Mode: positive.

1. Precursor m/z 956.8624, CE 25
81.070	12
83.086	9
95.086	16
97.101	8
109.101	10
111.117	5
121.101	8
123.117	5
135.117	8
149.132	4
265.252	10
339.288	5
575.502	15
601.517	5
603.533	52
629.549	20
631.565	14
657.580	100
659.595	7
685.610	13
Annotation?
Level 3: TG 58:4 | C61H110O6 | [M+NH4]+. Only the total of carbons and double bonds is known. Elutes at 1069 s.
Peak formulas, by exact mass: 81.070 = C6H9+; 83.086 = C6H11+; 95.086 = C7H11+; 97.101 = C7H13+; 109.101 = C8H13+; 111.117 = C8H15+; 121.101 = C9H13+; 123.117 = C9H15+; 135.117 = C10H15+; 149.132 = C11H17+; 265.252 = C18H33O+; 575.502 = C37H67O4+; 603.533 = C39H71O4+; 629.549 = C41H73O4+; 631.565 = C41H75O4+; 657.580 = C43H77O4+

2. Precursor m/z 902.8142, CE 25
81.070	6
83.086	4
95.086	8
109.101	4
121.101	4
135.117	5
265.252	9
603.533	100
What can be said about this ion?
[M+NH4]+ of TG 54:3, C57H104O6 (rule-based lipid annotation). Only the total of carbons and double bonds is known. Elutes at 1070 s.
Peak formulas, by exact mass: 81.070 = C6H9+; 83.086 = C6H11+; 95.086 = C7H11+; 109.101 = C8H13+; 121.101 = C9H13+; 135.117 = C10H15+; 603.533 = C39H71O4+

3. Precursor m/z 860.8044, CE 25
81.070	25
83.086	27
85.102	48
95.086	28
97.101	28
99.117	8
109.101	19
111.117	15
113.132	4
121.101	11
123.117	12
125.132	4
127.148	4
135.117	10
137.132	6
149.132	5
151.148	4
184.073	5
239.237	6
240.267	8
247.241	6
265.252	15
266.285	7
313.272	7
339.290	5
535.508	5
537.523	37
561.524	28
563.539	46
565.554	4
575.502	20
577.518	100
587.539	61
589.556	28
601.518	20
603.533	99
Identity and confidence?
Ion C55H106NO5+, likely [M+NH4]+ of C55H102O5; structure open. Class: Glycerolipids. (p = 0.97). Elutes at 1070 s.
Peak formulas, by exact mass: 81.070 = C6H9+; 83.086 = C6H11+; 85.102 = C6H13+; 95.086 = C7H11+; 97.101 = C7H13+; 99.117 = C7H15+; 109.101 = C8H13+; 111.117 = C8H15+; 113.132 = C8H17+; 121.101 = C9H13+; 123.117 = C9H15+; 125.132 = C9H17+; 127.148 = C9H19+; 135.117 = C10H15+; 137.132 = C10H17+; 149.132 = C11H17+; 151.148 = C11H19+; 239.237 = C16H31O+; 265.252 = C18H33O+; 266.285 = C18H36N+; 339.290 = C21H39O3+; 535.508 = C35H67O3+; 537.523 = C35H69O3+; 561.524 = C37H69O3+; 563.539 = C37H71O3+; 565.554 = C37H73O3+; 577.518 = C37H69O4+; 587.539 = C39H71O3+; 589.556 = C39H73O3+; 603.533 = C39H71O4+

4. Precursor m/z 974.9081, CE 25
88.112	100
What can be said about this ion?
Composition C62H120NO6+; not identified further. (p = 0.90). Elutes at 1071 s.

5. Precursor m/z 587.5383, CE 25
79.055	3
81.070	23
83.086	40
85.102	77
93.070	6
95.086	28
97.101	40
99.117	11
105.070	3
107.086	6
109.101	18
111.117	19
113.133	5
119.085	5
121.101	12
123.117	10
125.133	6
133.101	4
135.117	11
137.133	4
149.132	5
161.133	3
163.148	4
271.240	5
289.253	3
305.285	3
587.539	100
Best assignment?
Composition C39H71O3+; not identified further. Another ion of the same compound would help confirm this. (p = 0.93). Elutes at 1071 s.
Peak formulas, by exact mass: 79.055 = C6H7+; 81.070 = C6H9+; 83.086 = C6H11+; 85.102 = C6H13+; 93.070 = C7H9+; 95.086 = C7H11+; 97.101 = C7H13+; 99.117 = C7H15+; 105.070 = C8H9+; 107.086 = C8H11+; 109.101 = C8H13+; 111.117 = C8H15+; 113.133 = C8H17+; 119.085 = C9H11+; 121.101 = C9H13+; 123.117 = C9H15+; 125.133 = C9H17+; 133.101 = C10H13+; 135.117 = C10H15+; 137.133 = C10H17+; 149.132 = C11H17+; 161.133 = C12H17+; 163.148 = C12H19+; 289.253 = C20H33O+; 305.285 = C21H37O+; 587.539 = precursor

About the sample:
Source: Homo sapiens
MS platform: ABI Sciex 6600 TripleTOF
Genotype: wild type
Strain: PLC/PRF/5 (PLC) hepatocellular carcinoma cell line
Material: Cultured cells
Sample: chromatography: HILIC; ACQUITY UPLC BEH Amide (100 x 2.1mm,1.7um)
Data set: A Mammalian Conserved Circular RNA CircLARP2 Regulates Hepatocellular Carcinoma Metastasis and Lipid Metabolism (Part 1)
